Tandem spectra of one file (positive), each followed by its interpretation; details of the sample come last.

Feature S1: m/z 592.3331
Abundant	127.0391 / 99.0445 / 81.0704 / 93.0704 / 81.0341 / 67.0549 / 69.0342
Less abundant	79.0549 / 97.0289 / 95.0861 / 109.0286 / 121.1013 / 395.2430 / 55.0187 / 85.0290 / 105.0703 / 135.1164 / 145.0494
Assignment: Likely formula C28H46O12 ([M+NH4]+, ion C28H50NO12+). Confidence 1.00. CE 27.5.
Assigned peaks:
- 395.2430: C22H35O6+
- 145.0494: C6H9O4+
- 135.1164: C10H15+
- 127.0391: C6H7O3+
- 121.1013: C9H13+
- 109.0286: C6H5O2+
- 105.0703: C8H9+
- 99.0445: C5H7O2+
- 97.0289: C5H5O2+
- 95.0861: C7H11+
- 93.0704: C7H9+
- 85.0290: C4H5O2+
- 81.0704: C6H9+
- 81.0341: C5H5O+
- 79.0549: C6H7+
- 69.0342: C4H5O+
- 67.0549: C5H7+
- 55.0187: C3H3O+

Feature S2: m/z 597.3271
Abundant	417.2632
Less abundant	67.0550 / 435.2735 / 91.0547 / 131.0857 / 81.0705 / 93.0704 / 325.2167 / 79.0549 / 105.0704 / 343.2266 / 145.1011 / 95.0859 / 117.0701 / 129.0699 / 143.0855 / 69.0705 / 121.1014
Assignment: The ion is C31H49O11+. Confidence 0.97. CE 27.5.
Assigned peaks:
- 435.2735: C25H39O6+
- 417.2632: C25H37O5+
- 343.2266: C22H31O3+
- 325.2167: C22H29O2+
- 145.1011: C11H13+
- 143.0855: C11H11+
- 131.0857: C10H11+
- 129.0699: C10H9+
- 121.1014: C9H13+
- 117.0701: C9H9+
- 105.0704: C8H9+
- 95.0859: C7H11+
- 93.0704: C7H9+
- 91.0547: C7H7+
- 81.0705: C6H9+
- 79.0549: C6H7+
- 69.0705: C5H9+
- 67.0550: C5H7+

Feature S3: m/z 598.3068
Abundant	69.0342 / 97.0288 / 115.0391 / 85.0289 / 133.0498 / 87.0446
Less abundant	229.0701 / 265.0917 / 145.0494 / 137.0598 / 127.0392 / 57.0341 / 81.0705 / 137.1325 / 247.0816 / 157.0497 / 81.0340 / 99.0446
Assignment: Likely formula C26H44O14 ([M+NH4]+, ion C26H48NO14+). Likely class: Prenol lipids. Confidence 0.97. CE 27.5.
Assigned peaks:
- 265.0917: C10H17O8+
- 247.0816: C10H15O7+
- 229.0701: C10H13O6+
- 157.0497: C7H9O4+
- 145.0494: C6H9O4+
- 137.1325: C10H17+
- 137.0598: C8H9O2+
- 133.0498: C5H9O4+
- 127.0392: C6H7O3+
- 115.0391: C5H7O3+
- 99.0446: C5H7O2+
- 97.0288: C5H5O2+
- 87.0446: C4H7O2+
- 85.0289: C4H5O2+
- 81.0705: C6H9+
- 81.0340: C5H5O+
- 69.0342: C4H5O+
- 57.0341: C3H5O+

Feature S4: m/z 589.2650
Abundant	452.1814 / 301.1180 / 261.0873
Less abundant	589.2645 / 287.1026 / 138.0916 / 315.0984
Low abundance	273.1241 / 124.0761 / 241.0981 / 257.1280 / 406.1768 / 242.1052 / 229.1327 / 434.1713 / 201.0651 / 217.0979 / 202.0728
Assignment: Likely formula C32H36N4O7 ([M+H]+, ion C32H37N4O7+). Confidence 0.93. CE 27.5.
Assigned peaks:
- 589.2645: C32H37N4O7+ precursor
- 452.1814: C24H26N3O6+
- 434.1713: C24H24N3O5+
- 406.1768: C23H24N3O4+
- 315.0984: C16H15N2O5+
- 301.1180: C16H17N2O4+
- 287.1026: C15H15N2O4+
- 273.1241: C15H17N2O3+
- 261.0873: C13H13N2O4+
- 257.1280: C15H17N2O2+
- 241.0981: C14H13N2O2+
- 217.0979: C12H13N2O2+
- 138.0916: C8H12NO+
- 124.0761: C7H10NO+

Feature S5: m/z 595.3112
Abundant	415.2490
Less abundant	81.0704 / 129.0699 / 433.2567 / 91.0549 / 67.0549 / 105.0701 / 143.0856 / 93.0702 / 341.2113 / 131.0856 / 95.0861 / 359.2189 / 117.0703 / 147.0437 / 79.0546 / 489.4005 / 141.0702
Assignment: The ion is C31H47O11+. Confidence 0.93. CE 27.5.
Assigned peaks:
- 415.2490: C25H35O5+
- 341.2113: C22H29O3+
- 147.0437: C9H7O2+
- 143.0856: C11H11+
- 141.0702: C11H9+
- 131.0856: C10H11+
- 129.0699: C10H9+
- 117.0703: C9H9+
- 105.0701: C8H9+
- 95.0861: C7H11+
- 93.0702: C7H9+
- 91.0549: C7H7+
- 81.0704: C6H9+
- 79.0546: C6H7+
- 67.0549: C5H7+

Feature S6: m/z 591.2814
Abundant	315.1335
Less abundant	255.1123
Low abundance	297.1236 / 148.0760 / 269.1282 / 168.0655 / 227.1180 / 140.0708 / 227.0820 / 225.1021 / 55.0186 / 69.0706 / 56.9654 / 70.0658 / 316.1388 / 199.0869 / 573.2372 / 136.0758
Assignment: No annotation. CE 27.5.

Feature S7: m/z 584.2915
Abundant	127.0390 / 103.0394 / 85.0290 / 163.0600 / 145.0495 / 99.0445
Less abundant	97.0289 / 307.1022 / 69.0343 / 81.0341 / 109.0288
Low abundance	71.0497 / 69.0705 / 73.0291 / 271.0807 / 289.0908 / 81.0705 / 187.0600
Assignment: Likely formula C25H42O14 ([M+NH4]+, ion C25H46NO14+). Confidence 0.99. CE 27.5.
Assigned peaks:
- 307.1022: C12H19O9+
- 271.0807: C12H15O7+
- 187.0600: C8H11O5+
- 163.0600: C6H11O5+
- 145.0495: C6H9O4+
- 127.0390: C6H7O3+
- 109.0288: C6H5O2+
- 103.0394: C4H7O3+
- 99.0445: C5H7O2+
- 97.0289: C5H5O2+
- 85.0290: C4H5O2+
- 81.0705: C6H9+
- 81.0341: C5H5O+
- 73.0291: C3H5O2+
- 71.0497: C4H7O+
- 69.0705: C5H9+
- 69.0343: C4H5O+

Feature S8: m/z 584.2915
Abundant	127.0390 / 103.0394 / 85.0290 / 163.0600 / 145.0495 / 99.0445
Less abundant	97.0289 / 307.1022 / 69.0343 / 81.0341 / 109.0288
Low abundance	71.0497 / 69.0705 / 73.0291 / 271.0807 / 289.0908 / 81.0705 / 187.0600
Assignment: Likely formula C25H42O14 ([M+NH4]+, ion C25H46NO14+). Confidence 0.99. CE 27.5.
Assigned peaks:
- 307.1022: C12H19O9+
- 271.0807: C12H15O7+
- 187.0600: C8H11O5+
- 163.0600: C6H11O5+
- 145.0495: C6H9O4+
- 127.0390: C6H7O3+
- 109.0288: C6H5O2+
- 103.0394: C4H7O3+
- 99.0445: C5H7O2+
- 97.0289: C5H5O2+
- 85.0290: C4H5O2+
- 81.0705: C6H9+
- 81.0341: C5H5O+
- 73.0291: C3H5O2+
- 71.0497: C4H7O+
- 69.0705: C5H9+
- 69.0343: C4H5O+

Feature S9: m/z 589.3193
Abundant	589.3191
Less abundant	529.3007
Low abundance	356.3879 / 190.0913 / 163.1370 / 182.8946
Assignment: Unassigned. CE 27.5.

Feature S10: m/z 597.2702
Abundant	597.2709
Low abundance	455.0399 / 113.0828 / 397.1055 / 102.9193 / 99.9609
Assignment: Not annotated. CE 27.5.

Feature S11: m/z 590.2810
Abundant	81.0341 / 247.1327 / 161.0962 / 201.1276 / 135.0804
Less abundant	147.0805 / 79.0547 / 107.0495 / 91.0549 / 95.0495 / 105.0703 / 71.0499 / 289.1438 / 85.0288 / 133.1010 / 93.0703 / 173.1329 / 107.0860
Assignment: Likely formula C27H40O13 ([M+NH4]+, ion C27H44NO13+). Confidence 0.92. CE 27.5.
Assigned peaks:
- 289.1438: C17H21O4+
- 247.1327: C15H19O3+
- 201.1276: C14H17O+
- 173.1329: C13H17+
- 161.0962: C11H13O+
- 147.0805: C10H11O+
- 135.0804: C9H11O+
- 133.1010: C10H13+
- 107.0860: C8H11+
- 107.0495: C7H7O+
- 105.0703: C8H9+
- 95.0495: C6H7O+
- 93.0703: C7H9+
- 91.0549: C7H7+
- 85.0288: C4H5O2+
- 81.0341: C5H5O+
- 79.0547: C6H7+
- 71.0499: C4H7O+

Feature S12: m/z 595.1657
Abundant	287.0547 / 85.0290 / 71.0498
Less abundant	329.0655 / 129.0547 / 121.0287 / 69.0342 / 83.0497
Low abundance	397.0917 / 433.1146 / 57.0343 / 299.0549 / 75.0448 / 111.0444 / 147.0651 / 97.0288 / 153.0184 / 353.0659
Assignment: The ion is C27H31O15+. Confidence 1.00. CE 27.5.
Assigned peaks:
- 433.1146: C21H21O10+
- 397.0917: C21H17O8+
- 353.0659: C19H13O7+
- 329.0655: C17H13O7+
- 299.0549: C16H11O6+
- 287.0547: C15H11O6+
- 153.0184: C7H5O4+
- 147.0651: C6H11O4+
- 129.0547: C6H9O3+
- 121.0287: C7H5O2+
- 111.0444: C6H7O2+
- 97.0288: C5H5O2+
- 85.0290: C4H5O2+
- 83.0497: C5H7O+
- 75.0448: C3H7O2+
- 71.0498: C4H7O+
- 69.0342: C4H5O+
- 57.0343: C3H5O+

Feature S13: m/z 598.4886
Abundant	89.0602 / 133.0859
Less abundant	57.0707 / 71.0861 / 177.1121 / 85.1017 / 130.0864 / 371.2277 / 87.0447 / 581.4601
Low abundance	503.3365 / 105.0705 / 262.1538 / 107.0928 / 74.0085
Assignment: The ion is C31H68NO9+. Likely class: Organooxygen compounds. Confidence 1.00. CE 27.5.
Assigned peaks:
- 371.2277: C16H35O9+
- 105.0705: C8H9+
- 87.0447: C4H7O2+
- 85.1017: C6H13+
- 71.0861: C5H11+
- 57.0707: C4H9+

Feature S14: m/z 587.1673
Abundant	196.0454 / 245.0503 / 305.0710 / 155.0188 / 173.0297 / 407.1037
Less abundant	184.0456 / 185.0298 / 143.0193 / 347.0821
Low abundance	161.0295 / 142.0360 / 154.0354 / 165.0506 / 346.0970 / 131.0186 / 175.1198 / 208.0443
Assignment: No confident match or formula. CE 27.5.

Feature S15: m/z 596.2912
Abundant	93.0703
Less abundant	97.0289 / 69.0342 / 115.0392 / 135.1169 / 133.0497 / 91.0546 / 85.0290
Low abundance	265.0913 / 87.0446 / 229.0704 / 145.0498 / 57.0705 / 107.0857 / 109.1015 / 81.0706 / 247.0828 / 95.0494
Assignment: Likely formula C26H42O14 ([M+NH4]+, ion C26H46NO14+). Confidence 1.00. CE 27.5.
Assigned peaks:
- 265.0913: C10H17O8+
- 229.0704: C10H13O6+
- 145.0498: C6H9O4+
- 135.1169: C10H15+
- 133.0497: C5H9O4+
- 115.0392: C5H7O3+
- 109.1015: C8H13+
- 107.0857: C8H11+
- 97.0289: C5H5O2+
- 93.0703: C7H9+
- 91.0546: C7H7+
- 87.0446: C4H7O2+
- 85.0290: C4H5O2+
- 81.0706: C6H9+
- 69.0342: C4H5O+
- 57.0705: C4H9+

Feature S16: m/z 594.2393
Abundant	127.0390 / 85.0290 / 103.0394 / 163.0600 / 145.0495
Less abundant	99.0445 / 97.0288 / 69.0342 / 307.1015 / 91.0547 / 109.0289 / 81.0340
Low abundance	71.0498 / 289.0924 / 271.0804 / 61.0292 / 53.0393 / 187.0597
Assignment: Likely formula C25H36O15 ([M+NH4]+, ion C25H40NO15+). Likely class: Saccharolipids. Confidence 0.98. CE 27.5.
Assigned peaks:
- 289.0924: C12H17O8+
- 163.0600: C6H11O5+
- 145.0495: C6H9O4+
- 127.0390: C6H7O3+
- 109.0289: C6H5O2+
- 103.0394: C4H7O3+
- 99.0445: C5H7O2+
- 97.0288: C5H5O2+
- 91.0547: C7H7+
- 85.0290: C4H5O2+
- 81.0340: C5H5O+
- 71.0498: C4H7O+
- 69.0342: C4H5O+
- 61.0292: C2H5O2+

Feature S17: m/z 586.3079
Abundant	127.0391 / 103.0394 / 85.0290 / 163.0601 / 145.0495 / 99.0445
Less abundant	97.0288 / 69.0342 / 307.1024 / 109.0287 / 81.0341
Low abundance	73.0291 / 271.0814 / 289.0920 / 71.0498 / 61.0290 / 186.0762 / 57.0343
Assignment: Likely formula C25H44O14 ([M+NH4]+, ion C25H48NO14+). Confidence 0.99. CE 27.5.
Assigned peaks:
- 307.1024: C12H19O9+
- 289.0920: C12H17O8+
- 271.0814: C12H15O7+
- 186.0762: C8H12NO4+
- 163.0601: C6H11O5+
- 145.0495: C6H9O4+
- 127.0391: C6H7O3+
- 109.0287: C6H5O2+
- 103.0394: C4H7O3+
- 99.0445: C5H7O2+
- 97.0288: C5H5O2+
- 85.0290: C4H5O2+
- 81.0341: C5H5O+
- 73.0291: C3H5O2+
- 71.0498: C4H7O+
- 69.0342: C4H5O+
- 61.0290: C2H5O2+

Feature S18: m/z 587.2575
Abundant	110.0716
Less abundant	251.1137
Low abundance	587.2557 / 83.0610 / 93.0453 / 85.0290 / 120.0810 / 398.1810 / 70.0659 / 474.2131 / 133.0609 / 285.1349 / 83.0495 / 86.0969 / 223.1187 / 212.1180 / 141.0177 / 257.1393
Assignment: Not annotated. CE 27.5.

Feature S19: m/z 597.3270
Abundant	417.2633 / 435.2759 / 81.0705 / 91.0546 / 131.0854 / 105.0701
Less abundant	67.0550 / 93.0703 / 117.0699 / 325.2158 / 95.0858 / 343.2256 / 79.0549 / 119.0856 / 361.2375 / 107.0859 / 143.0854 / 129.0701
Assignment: The ion is C31H49O11+. Confidence 0.97. CE 27.5.
Assigned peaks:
- 435.2759: C25H39O6+
- 417.2633: C25H37O5+
- 361.2375: C22H33O4+
- 325.2158: C22H29O2+
- 143.0854: C11H11+
- 131.0854: C10H11+
- 129.0701: C10H9+
- 119.0856: C9H11+
- 117.0699: C9H9+
- 107.0859: C8H11+
- 105.0701: C8H9+
- 95.0858: C7H11+
- 93.0703: C7H9+
- 91.0546: C7H7+
- 81.0705: C6H9+
- 79.0549: C6H7+
- 67.0550: C5H7+

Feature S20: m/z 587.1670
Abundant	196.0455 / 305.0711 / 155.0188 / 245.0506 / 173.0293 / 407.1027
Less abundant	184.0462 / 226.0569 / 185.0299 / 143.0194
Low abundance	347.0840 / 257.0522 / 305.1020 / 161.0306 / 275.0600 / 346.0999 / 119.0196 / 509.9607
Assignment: No confident match or formula. CE 27.5.

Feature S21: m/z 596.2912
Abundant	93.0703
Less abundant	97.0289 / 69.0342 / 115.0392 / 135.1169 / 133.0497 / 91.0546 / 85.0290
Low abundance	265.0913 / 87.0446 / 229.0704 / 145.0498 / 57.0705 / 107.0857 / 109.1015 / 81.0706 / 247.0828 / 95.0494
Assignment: Likely formula C26H42O14 ([M+NH4]+, ion C26H46NO14+). Confidence 1.00. CE 27.5.
Assigned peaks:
- 265.0913: C10H17O8+
- 229.0704: C10H13O6+
- 145.0498: C6H9O4+
- 135.1169: C10H15+
- 133.0497: C5H9O4+
- 115.0392: C5H7O3+
- 109.1015: C8H13+
- 107.0857: C8H11+
- 97.0289: C5H5O2+
- 93.0703: C7H9+
- 91.0546: C7H7+
- 87.0446: C4H7O2+
- 85.0290: C4H5O2+
- 81.0706: C6H9+
- 69.0342: C4H5O+
- 57.0705: C4H9+

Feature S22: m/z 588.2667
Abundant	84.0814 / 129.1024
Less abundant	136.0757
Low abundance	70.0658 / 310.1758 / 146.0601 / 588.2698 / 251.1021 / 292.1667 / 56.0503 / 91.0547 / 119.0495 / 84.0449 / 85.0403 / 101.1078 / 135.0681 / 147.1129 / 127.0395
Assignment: The ion is C28H38N5O9+. Confidence 1.00. CE 27.5.
Assigned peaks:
- 588.2698: C28H38N5O9+ precursor
- 310.1758: C15H24N3O4+
- 251.1021: C12H15N2O4+
- 146.0601: C9H8NO+
- 136.0757: C8H10NO+
- 129.1024: C6H13N2O+
- 84.0814: C5H10N+
- 70.0658: C4H8N+

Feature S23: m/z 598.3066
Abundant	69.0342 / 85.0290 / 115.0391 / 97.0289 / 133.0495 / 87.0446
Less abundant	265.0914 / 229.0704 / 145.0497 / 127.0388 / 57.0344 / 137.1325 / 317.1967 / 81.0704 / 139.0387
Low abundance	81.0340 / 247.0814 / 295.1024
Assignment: Likely formula C26H44O14 ([M+NH4]+, ion C26H48NO14+). Likely class: Prenol lipids. Confidence 0.97. CE 27.5.
Assigned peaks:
- 317.1967: C16H29O6+
- 295.1024: C11H19O9+
- 265.0914: C10H17O8+
- 247.0814: C10H15O7+
- 229.0704: C10H13O6+
- 145.0497: C6H9O4+
- 139.0387: C7H7O3+
- 137.1325: C10H17+
- 133.0495: C5H9O4+
- 127.0388: C6H7O3+
- 115.0391: C5H7O3+
- 97.0289: C5H5O2+
- 87.0446: C4H7O2+
- 85.0290: C4H5O2+
- 81.0704: C6H9+
- 81.0340: C5H5O+
- 69.0342: C4H5O+
- 57.0344: C3H5O+

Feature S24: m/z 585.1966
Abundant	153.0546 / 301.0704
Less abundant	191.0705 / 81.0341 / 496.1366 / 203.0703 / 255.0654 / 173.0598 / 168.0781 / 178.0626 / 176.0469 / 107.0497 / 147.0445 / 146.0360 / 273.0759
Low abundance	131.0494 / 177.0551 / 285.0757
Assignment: Ion formula probably C30H33O12+. Confidence 0.61. CE 27.5.
Assigned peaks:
- 496.1366: C26H24O10+•
- 301.0704: C16H13O6+
- 285.0757: C16H13O5+
- 273.0759: C15H13O5+
- 255.0654: C15H11O4+
- 203.0703: C12H11O3+
- 191.0705: C11H11O3+
- 178.0626: C10H10O3+•
- 177.0551: C10H9O3+
- 176.0469: C10H8O3+•
- 173.0598: C11H9O2+
- 168.0781: C9H12O3+•
- 153.0546: C8H9O3+
- 147.0445: C9H7O2+
- 146.0360: C9H6O2+•
- 131.0494: C9H7O+
- 107.0497: C7H7O+
- 81.0341: C5H5O+

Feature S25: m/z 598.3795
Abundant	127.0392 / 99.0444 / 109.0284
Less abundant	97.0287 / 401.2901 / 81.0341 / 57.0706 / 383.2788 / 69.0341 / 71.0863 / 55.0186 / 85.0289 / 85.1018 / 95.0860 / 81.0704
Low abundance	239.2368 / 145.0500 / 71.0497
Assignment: Likely formula C28H52O12 ([M+NH4]+, ion C28H56NO12+). Confidence 0.99. CE 27.5.
Assigned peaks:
- 401.2901: C22H41O6+
- 239.2368: C16H31O+
- 145.0500: C6H9O4+
- 127.0392: C6H7O3+
- 109.0284: C6H5O2+
- 99.0444: C5H7O2+
- 97.0287: C5H5O2+
- 95.0860: C7H11+
- 85.1018: C6H13+
- 85.0289: C4H5O2+
- 81.0704: C6H9+
- 81.0341: C5H5O+
- 71.0863: C5H11+
- 71.0497: C4H7O+
- 69.0341: C4H5O+
- 57.0706: C4H9+
- 55.0186: C3H3O+

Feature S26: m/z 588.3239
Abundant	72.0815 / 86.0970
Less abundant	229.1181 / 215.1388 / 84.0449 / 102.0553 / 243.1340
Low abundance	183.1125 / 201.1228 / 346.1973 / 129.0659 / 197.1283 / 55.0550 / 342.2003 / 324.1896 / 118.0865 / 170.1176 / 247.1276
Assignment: Likely formula C26H45N5O10 ([M+H]+, ion C26H46N5O10+). Confidence 0.96. CE 27.5.
Assigned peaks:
- 346.1973: C15H28N3O6+
- 243.1340: C11H19N2O4+
- 229.1181: C10H17N2O4+
- 215.1388: C10H19N2O3+
- 201.1228: C9H17N2O3+
- 197.1283: C10H17N2O2+
- 183.1125: C9H15N2O2+
- 170.1176: C9H16NO2+
- 129.0659: C5H9N2O2+
- 118.0865: C5H12NO2+
- 102.0553: C4H8NO2+
- 86.0970: C5H12N+
- 84.0449: C4H6NO+
- 72.0815: C4H10N+
- 55.0550: C4H7+

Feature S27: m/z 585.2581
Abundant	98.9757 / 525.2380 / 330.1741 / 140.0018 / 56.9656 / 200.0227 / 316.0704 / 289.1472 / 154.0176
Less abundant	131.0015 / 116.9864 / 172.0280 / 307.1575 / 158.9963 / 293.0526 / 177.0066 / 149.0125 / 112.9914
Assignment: Unknown. CE 27.5.

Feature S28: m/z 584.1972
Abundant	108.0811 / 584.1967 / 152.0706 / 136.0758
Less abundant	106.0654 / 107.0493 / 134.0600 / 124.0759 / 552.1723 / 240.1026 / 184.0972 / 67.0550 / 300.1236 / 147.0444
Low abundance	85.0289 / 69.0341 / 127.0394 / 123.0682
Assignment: Ion formula probably C26H34NO14+. Confidence 0.59. CE 27.5.
Assigned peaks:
- 584.1967: C26H34NO14+ precursor
- 552.1723: C25H30NO13+ (loss of CH4O)
- 300.1236: C17H18NO4+
- 240.1026: C15H14NO2+
- 184.0972: C9H14NO3+
- 152.0706: C8H10NO2+
- 147.0444: C9H7O2+
- 136.0758: C8H10NO+
- 134.0600: C8H8NO+
- 127.0394: C6H7O3+
- 124.0759: C7H10NO+
- 108.0811: C7H10N+
- 107.0493: C7H7O+
- 106.0654: C7H8N+
- 85.0289: C4H5O2+
- 69.0341: C4H5O+
- 67.0550: C5H7+

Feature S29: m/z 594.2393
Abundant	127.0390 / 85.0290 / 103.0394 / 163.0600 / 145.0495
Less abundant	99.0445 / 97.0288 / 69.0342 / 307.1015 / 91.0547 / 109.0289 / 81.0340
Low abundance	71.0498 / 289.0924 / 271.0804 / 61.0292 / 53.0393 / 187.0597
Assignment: Likely formula C25H36O15 ([M+NH4]+, ion C25H40NO15+). Likely class: Saccharolipids. Confidence 0.98. CE 27.5.
Assigned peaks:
- 289.0924: C12H17O8+
- 163.0600: C6H11O5+
- 145.0495: C6H9O4+
- 127.0390: C6H7O3+
- 109.0289: C6H5O2+
- 103.0394: C4H7O3+
- 99.0445: C5H7O2+
- 97.0288: C5H5O2+
- 91.0547: C7H7+
- 85.0290: C4H5O2+
- 81.0340: C5H5O+
- 71.0498: C4H7O+
- 69.0342: C4H5O+
- 61.0292: C2H5O2+

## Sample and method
Study organism: Ginkgo biloba
MS platform: Q Exactive
Study: Reference metabolome of Ginkgo biloba, several tissues, redundant spectra removed
